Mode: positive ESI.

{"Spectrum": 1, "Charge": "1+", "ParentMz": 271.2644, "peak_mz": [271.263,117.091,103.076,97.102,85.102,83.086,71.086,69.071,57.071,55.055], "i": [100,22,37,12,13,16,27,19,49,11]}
Ion C17H35O2+, likely [M+H]+ of C17H34O2; structure open. Retention 27.2 min.
Candidates for C17H34O2 [M+H]+, with the chance of each: Methyl hexadecanoate, CCCCCCCCCCCCCCCC(=O)OC (0.38) | not listed (0.62)

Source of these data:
Source: Streptomyces coelicolor
MS platform: Diones UltiMate 3000
Preparation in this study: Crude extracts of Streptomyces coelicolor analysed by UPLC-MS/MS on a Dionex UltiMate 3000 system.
Title: Streptomyces data August 2019
Tags: Streptomyces
Accession: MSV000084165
